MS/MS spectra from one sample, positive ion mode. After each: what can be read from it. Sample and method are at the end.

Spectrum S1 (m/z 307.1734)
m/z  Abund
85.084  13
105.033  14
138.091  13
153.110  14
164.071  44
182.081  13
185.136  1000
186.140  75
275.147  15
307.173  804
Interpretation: No annotation. Observed at 4.3 min.

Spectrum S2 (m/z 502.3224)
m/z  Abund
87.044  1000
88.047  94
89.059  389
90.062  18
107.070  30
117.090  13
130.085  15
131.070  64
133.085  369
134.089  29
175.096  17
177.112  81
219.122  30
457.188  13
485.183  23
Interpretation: Likely formula C22H44O11 ([M+NH4]+, ion C22H48NO11+). Observed at 4.3 min.
Possible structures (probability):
  0.42 CCOCCOCCOCCOCCOCCOCCOCCOCCOCCOC(C)=O as [M+NH4]+
  0.20 NCCOCCOCCOCCOCCOCCOCCOCCOCCOCCOCCO as [M+H]+
  0.04 CC(C)(C)OC(=O)COCCOCCOCCOCCOCCOCCOCCOCCO as [M+NH4]+
  0.04 C=COCCOCCOCCOCCOCCOCCOCCOCCOCCOCCO as [M+NH4]+
  0.30 something else
Fragment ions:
  m/z 177.112 C8H17O4+
  m/z 133.085 C6H13O3+
  m/z 131.070 C6H11O3+
  m/z 89.059 C4H9O2+
  m/z 87.044 C4H7O2+

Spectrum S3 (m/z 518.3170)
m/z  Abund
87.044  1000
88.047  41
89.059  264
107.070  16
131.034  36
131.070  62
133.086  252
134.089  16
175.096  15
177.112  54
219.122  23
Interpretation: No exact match. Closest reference: undecaethylene glycol, OCCOCCOCCOCCOCCOCCOCCOCCOCCOCCOCCO ([M+NH4]+ 520.3328), shifted by -2.0157 (-H2). 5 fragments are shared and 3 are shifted. So [M+NH4]+ of C22H44O12. Probably two fewer hydrogens (one more ring or double bond); the site is not known. The formula is firmer than the structure. Observed at 4.5 min.
Fragment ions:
  m/z 219.122 C10H19O5+
  m/z 177.112 C8H17O4+
  m/z 175.096 C8H15O4+
  m/z 133.086 C6H13O3+
  m/z 131.070 C6H11O3+
  m/z 89.059 C4H9O2+
  m/z 87.044 C4H7O2+

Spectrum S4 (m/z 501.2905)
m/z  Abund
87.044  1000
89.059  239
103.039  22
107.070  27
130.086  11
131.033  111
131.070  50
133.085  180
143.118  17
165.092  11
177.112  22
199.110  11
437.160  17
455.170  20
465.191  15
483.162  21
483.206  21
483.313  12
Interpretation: Ion formula C22H45O12+; adduct and structure open. Observed at 4.5 min.
Fragment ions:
  m/z 133.085 C6H13O3+
  m/z 131.070 C6H11O3+
  m/z 131.033 C5H7O4+
  m/z 89.059 C4H9O2+
  m/z 87.044 C4H7O2+

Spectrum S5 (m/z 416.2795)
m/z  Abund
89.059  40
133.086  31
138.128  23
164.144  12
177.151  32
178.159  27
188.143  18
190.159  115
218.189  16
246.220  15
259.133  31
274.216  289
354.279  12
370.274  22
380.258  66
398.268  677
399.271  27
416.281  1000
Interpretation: Likely formula C25H37NO4 ([M+H]+, ion C25H38NO4+). Observed at 4.7 min.
Possible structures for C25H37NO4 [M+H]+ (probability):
  0.07 Cytochrysin B, CC1=CC2C=C(C)C(C)C3C(CC(C)C)NC(=O)C23OC(=O)C=CC(O)CC(C)C1
  0.05 Phomacin C, CC1=CC2C=C(C)C(C)C3C(CC(C)C)NC(=O)C23C(=O)C=CC(O)CC(CO)C1
  0.88 something else
Fragment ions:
  m/z 416.281 precursor
  m/z 398.268 C25H36NO3+
  m/z 380.258 C25H34NO2+
  m/z 274.216 C18H28NO+
  m/z 259.133 C16H19O3+
  m/z 190.159 C13H20N+

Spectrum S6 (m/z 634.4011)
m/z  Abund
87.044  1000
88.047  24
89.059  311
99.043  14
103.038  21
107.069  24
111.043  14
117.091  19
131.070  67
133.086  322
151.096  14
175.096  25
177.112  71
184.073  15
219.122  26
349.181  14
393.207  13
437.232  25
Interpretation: Likely formula C28H56O14 ([M+NH4]+, ion C28H60NO14+). Class: Carboxylic acids and derivatives. Observed at 4.8 min.
Possible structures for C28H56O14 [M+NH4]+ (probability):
  0.34 CCOCCOCCOCCOCCOCCOCCOCCOCCOCCOCCOCCOCCOC(C)=O
  0.32 CC(C)(C)OC(=O)COCCOCCOCCOCCOCCOCCOCCOCCOCCOCCOCCO
  0.34 something else
Fragment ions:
  m/z 177.112 C8H17O4+
  m/z 133.086 C6H13O3+
  m/z 131.070 C6H11O3+
  m/z 89.059 C4H9O2+
  m/z 87.044 C4H7O2+

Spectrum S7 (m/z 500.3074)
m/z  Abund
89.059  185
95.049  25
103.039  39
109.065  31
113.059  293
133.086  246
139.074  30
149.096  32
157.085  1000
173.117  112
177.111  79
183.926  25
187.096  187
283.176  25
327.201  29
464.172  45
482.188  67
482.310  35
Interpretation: Likely formula C22H42O11 ([M+NH4]+, ion C22H46NO11+). Observed at 4.9 min.
Fragment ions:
  m/z 187.096 C9H15O4+
  m/z 177.111 C8H17O4+
  m/z 173.117 C9H17O3+
  m/z 157.085 C8H13O3+
  m/z 133.086 C6H13O3+
  m/z 113.059 C6H9O2+
  m/z 89.059 C4H9O2+

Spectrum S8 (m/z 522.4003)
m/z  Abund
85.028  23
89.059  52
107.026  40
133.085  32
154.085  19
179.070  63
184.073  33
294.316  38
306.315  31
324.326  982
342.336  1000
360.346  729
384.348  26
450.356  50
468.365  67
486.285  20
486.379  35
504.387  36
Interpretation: Likely formula C27H55NO8 ([M+H]+, ion C27H56NO8+). Observed at 5.1 min.
Fragment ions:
  m/z 450.356 C27H48NO4+
  m/z 360.346 C21H46NO3+
  m/z 342.336 C21H44NO2+
  m/z 324.326 C21H42NO+
  m/z 179.070 C10H11O3+

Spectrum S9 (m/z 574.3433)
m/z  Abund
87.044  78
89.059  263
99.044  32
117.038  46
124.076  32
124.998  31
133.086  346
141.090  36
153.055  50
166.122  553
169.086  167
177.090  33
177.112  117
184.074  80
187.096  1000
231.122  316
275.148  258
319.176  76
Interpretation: Ion formula C25H52NO13+; adduct and structure open. Observed at 5.1 min.
Fragment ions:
  m/z 275.148 C13H23O6+
  m/z 231.122 C11H19O5+
  m/z 187.096 C9H15O4+
  m/z 177.112 C8H17O4+
  m/z 169.086 C9H13O3+
  m/z 166.122 C10H16NO+
  m/z 153.055 C8H9O3+
  m/z 133.086 C6H13O3+
  m/z 89.059 C4H9O2+
  m/z 87.044 C4H7O2+

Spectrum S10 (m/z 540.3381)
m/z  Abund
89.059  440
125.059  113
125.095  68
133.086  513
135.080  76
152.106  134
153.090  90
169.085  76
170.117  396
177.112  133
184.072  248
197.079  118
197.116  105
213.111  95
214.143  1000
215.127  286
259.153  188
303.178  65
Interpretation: Likely formula C25H49NO11 ([M+H]+, ion C25H50NO11+). Observed at 5.2 min.
Possible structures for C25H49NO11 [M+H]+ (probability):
  0.14 NC(=O)CCCCCCCC(=O)OCCOCCOCCOCCOCCOCCOCCOCCO (in silico)
  0.86 something else
Fragment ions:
  m/z 259.153 C13H23O5+
  m/z 215.127 C11H19O4+
  m/z 214.143 C11H20NO3+
  m/z 213.111 C11H17O4+
  m/z 197.116 C11H17O3+
  m/z 184.072 C9H12O4+•
  m/z 177.112 C8H17O4+
  m/z 170.117 C9H16NO2+
  m/z 169.085 C9H13O3+
  m/z 153.090 C9H13O2+
  m/z 152.106 C9H14NO+
  m/z 135.080 C9H11O+
  m/z 133.086 C6H13O3+
  m/z 125.095 C8H13O+
  m/z 125.059 C7H9O2+
  m/z 89.059 C4H9O2+

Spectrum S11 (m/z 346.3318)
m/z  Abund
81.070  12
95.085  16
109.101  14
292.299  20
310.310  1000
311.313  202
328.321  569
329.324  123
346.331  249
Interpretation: Likely formula C20H43NO3 ([M+H]+, ion C20H44NO3+). Observed at 5.2 min.
Fragment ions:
  m/z 346.331 precursor
  m/z 328.321 C20H42NO2+
  m/z 310.310 C20H40NO+

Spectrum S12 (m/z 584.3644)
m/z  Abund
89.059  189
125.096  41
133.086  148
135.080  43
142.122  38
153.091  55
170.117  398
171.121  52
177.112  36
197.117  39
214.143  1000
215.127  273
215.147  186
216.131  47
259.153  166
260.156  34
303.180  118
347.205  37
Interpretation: Likely formula C27H53NO12 ([M+H]+, ion C27H54NO12+). Observed at 5.3 min.
Fragment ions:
  m/z 303.180 C15H27O6+
  m/z 259.153 C13H23O5+
  m/z 215.127 C11H19O4+
  m/z 214.143 C11H20NO3+
  m/z 170.117 C9H16NO2+
  m/z 153.091 C9H13O2+
  m/z 135.080 C9H11O+
  m/z 133.086 C6H13O3+
  m/z 125.096 C8H13O+
  m/z 89.059 C4H9O2+

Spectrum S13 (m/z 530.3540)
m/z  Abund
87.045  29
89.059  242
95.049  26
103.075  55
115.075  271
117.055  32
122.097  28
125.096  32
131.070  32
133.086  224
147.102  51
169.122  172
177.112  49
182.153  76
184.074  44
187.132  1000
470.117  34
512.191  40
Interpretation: Likely formula C24H48O11 ([M+NH4]+, ion C24H52NO11+). Class: Fatty Acyls. Observed at 5.6 min.
Possible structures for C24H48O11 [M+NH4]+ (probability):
  0.20 O=C(CCCCCCCO)OCCOCCOCCOCCOCCOCCOCCOCCO (in silico)
  0.80 something else
Fragment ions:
  m/z 187.132 C10H19O3+
  m/z 182.153 C11H20NO+
  m/z 177.112 C8H17O4+
  m/z 169.122 C10H17O2+
  m/z 147.102 C7H15O3+
  m/z 133.086 C6H13O3+
  m/z 115.075 C6H11O2+
  m/z 103.075 C5H11O2+
  m/z 89.059 C4H9O2+

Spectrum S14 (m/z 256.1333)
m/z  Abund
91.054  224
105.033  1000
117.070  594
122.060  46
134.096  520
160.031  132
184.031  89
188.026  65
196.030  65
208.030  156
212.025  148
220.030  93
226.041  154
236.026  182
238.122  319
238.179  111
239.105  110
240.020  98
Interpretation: [M+H]+ of C16H17NO2. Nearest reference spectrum N-Benzoyl-L-phenylalaninol, O=C(NC(CO)Cc1ccccc1)c1ccccc1; the fit is partial, so an isomer is as likely. Belongs to Benzenoids / Benzene and substituted derivatives. Observed at 6.0 min.
Fragment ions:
  m/z 239.105 C16H15O2+
  m/z 238.122 C16H16NO+
  m/z 134.096 C9H12N+
  m/z 122.060 C7H8NO+
  m/z 117.070 C9H9+
  m/z 105.033 C7H5O+
  m/z 91.054 C7H7+

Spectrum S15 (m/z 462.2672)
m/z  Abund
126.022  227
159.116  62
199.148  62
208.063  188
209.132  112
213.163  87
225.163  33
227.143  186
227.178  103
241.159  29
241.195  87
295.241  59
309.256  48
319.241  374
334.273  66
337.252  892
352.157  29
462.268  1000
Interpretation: Tentative composition C26H40NO4S+. Observed at 6.2 min.
Fragment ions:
  m/z 462.268 precursor
  m/z 337.252 C24H33O+
  m/z 334.273 C21H36NO2+
  m/z 319.241 C24H31+
  m/z 309.256 C23H33+
  m/z 295.241 C22H31+
  m/z 241.195 C18H25+
  m/z 227.178 C17H23+
  m/z 227.143 C16H19O+
  m/z 213.163 C16H21+
  m/z 209.132 C16H17+
  m/z 208.063 C7H14NO4S+
  m/z 199.148 C15H19+
  m/z 159.116 C12H15+
  m/z 126.022 C2H8NO3S+

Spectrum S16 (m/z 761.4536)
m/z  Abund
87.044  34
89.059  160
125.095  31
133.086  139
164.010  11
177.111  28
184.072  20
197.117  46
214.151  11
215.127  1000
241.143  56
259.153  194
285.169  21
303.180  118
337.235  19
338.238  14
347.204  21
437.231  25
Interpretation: Ion formula C35H69O17+; adduct and structure open. Observed at 6.3 min.
Fragment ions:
  m/z 303.180 C15H27O6+
  m/z 259.153 C13H23O5+
  m/z 241.143 C13H21O4+
  m/z 215.127 C11H19O4+
  m/z 197.117 C11H17O3+
  m/z 133.086 C6H13O3+
  m/z 89.059 C4H9O2+

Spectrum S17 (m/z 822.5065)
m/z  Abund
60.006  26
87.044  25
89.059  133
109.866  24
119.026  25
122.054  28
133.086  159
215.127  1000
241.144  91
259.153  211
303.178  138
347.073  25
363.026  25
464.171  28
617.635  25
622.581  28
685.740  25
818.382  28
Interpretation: Likely formula C37H72O18 ([M+NH4]+, ion C37H76NO18+). Observed at 6.4 min.
Possible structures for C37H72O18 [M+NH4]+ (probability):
  0.17 O=C(O)CCCCCCCC(=O)OCCOCCOCCOCCOCCOCCOCCOCCOCCOCCOCCOCCOCCOCCO (in silico)
  0.83 something else
Fragment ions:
  m/z 259.153 C13H23O5+
  m/z 215.127 C11H19O4+
  m/z 133.086 C6H13O3+
  m/z 89.059 C4H9O2+

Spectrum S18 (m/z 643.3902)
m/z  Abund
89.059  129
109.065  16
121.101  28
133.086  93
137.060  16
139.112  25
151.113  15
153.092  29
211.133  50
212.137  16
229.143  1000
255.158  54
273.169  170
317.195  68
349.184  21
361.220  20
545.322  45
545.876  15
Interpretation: Likely formula C30H58O14 ([M+H]+, ion C30H59O14+). Observed at 6.6 min.
Possible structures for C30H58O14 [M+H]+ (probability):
  0.15 O=C(O)CCCCCCCCC(=O)OCCOCCOCCOCCOCCOCCOCCOCCOCCOCCO (in silico)
  0.04 O=C(CCCCCCCCC(=O)OCCOCCOCCOCCOCCO)OCCOCCOCCOCCOCCO (in silico)
  0.81 something else
Fragment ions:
  m/z 317.195 C16H29O6+
  m/z 273.169 C14H25O5+
  m/z 255.158 C14H23O4+
  m/z 229.143 C12H21O4+
  m/z 211.133 C12H19O3+
  m/z 133.086 C6H13O3+
  m/z 89.059 C4H9O2+

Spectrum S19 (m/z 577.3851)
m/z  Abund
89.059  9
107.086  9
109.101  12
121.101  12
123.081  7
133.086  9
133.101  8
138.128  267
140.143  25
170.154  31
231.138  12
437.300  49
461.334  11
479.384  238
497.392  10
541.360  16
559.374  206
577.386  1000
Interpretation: Tentative composition C32H53N2O7+. Observed at 6.9 min.
Fragment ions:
  m/z 577.386 precursor
  m/z 559.374 C32H51N2O6+
  m/z 479.384 C28H51N2O4+
  m/z 437.300 C24H41N2O5+
  m/z 231.138 C15H19O2+
  m/z 170.154 C10H20NO+
  m/z 140.143 C9H18N+
  m/z 138.128 C9H16N+
  m/z 121.101 C9H13+
  m/z 109.101 C8H13+

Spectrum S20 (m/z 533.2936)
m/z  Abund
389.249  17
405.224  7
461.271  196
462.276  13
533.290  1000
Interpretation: Likely formula C24H46O11 ([M+Na]+, ion C24H46NaO11+). Observed at 7.1 min.
Fragment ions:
  m/z 533.290 precursor
  m/z 461.271 C21H42NaO9+
  m/z 389.249 C18H38NaO7+

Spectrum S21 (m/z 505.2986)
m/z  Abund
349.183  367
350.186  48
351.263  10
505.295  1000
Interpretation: Likely formula C23H46O10 ([M+Na]+, ion C23H46NaO10+). This ion alone may not settle the call. Observed at 7.1 min.
Fragment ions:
  m/z 505.295 precursor
  m/z 349.183 C14H30NaO8+

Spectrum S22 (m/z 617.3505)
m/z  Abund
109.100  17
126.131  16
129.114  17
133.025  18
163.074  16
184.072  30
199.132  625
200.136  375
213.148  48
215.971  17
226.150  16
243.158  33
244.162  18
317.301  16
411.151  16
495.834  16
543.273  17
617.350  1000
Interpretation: Unassigned. Observed at 7.3 min.

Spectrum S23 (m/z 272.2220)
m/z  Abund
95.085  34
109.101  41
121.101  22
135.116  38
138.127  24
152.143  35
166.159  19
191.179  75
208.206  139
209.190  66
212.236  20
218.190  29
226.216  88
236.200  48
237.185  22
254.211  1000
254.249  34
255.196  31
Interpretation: Likely formula C15H29NO3 ([M+H]+, ion C15H30NO3+). Observed at 7.7 min.
Possible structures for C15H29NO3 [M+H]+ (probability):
  0.16 15-amino-15-oxopentadecanoic acid, NC(=O)CCCCCCCCCCCCCC(=O)O (in silico)
  0.84 something else
Fragment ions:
  m/z 254.211 C15H28NO2+
  m/z 236.200 C15H26NO+
  m/z 226.216 C14H28NO+
  m/z 209.190 C14H25O+
  m/z 208.206 C14H26N+
  m/z 191.179 C14H23+
  m/z 109.101 C8H13+

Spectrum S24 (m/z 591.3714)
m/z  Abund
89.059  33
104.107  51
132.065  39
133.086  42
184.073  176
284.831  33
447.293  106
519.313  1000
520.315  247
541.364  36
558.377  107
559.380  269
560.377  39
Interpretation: Likely formula C28H56O11 ([M+Na]+, ion C28H56NaO11+). Class: Fatty Acyls. This ion alone may not settle the call. Observed at 7.7 min.
Fragment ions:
  m/z 519.313 C24H48NaO10+
  m/z 184.073 C9H12O4+•
  m/z 133.086 C6H13O3+

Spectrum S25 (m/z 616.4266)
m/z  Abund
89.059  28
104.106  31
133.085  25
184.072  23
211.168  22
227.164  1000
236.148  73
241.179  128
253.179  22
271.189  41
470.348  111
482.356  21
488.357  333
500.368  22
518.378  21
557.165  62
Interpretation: Not annotated. Observed at 8.4 min.

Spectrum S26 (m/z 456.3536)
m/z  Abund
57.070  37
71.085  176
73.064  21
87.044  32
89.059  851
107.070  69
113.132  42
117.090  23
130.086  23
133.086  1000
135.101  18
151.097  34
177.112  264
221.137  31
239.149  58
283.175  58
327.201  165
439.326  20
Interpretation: Likely formula C22H46O8 ([M+NH4]+, ion C22H50NO8+). Class: Organooxygen compounds. Observed at 8.6 min.
Possible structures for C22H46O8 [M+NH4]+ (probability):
  0.47 CCCCCCCCOCCOCCOCCOCCOCCOCCOCCO
  0.09 CCCCC(CC)COCCOCCOCCOCCOCCOCCOCCO
  0.44 something else
Fragment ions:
  m/z 327.201 C14H31O8+
  m/z 283.175 C12H27O7+
  m/z 239.149 C10H23O6+
  m/z 177.112 C8H17O4+
  m/z 133.086 C6H13O3+
  m/z 113.132 C8H17+
  m/z 107.070 C4H11O3+
  m/z 89.059 C4H9O2+
  m/z 71.085 C5H11+

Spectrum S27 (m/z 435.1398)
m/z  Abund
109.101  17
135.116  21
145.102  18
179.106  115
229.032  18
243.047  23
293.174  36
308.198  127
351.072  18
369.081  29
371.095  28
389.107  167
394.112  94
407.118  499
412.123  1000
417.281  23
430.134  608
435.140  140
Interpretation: Not annotated. Observed at 8.9 min.

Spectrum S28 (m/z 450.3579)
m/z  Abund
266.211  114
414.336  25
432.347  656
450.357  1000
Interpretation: Ion formula C27H48NO4+; adduct and structure open. Observed at 9.1 min.
Fragment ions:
  m/z 450.357 precursor
  m/z 432.347 C27H46NO3+
  m/z 266.211 C16H28NO2+

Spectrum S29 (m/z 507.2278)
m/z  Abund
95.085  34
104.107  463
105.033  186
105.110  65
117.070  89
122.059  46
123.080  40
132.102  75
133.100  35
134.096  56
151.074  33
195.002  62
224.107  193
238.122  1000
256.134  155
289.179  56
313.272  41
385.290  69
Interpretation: C32H30N2O4, [M+H]+: Asperphenamate or an isomer (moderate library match). O=C(NC(COC(=O)C(Cc1ccccc1)NC(=O)c1ccccc1)Cc1ccccc1)c1ccccc1. Class: Carboxylic acids and derivatives. Observed at 9.2 min.
Fragment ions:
  m/z 238.122 C16H16NO+
  m/z 224.107 C15H14NO+
  m/z 134.096 C9H12N+
  m/z 122.059 C7H8NO+
  m/z 117.070 C9H9+
  m/z 105.033 C7H5O+

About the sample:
Source given for the study: environmental samples
Mass spectrometer: LTQ Orbitrap Elite
Material: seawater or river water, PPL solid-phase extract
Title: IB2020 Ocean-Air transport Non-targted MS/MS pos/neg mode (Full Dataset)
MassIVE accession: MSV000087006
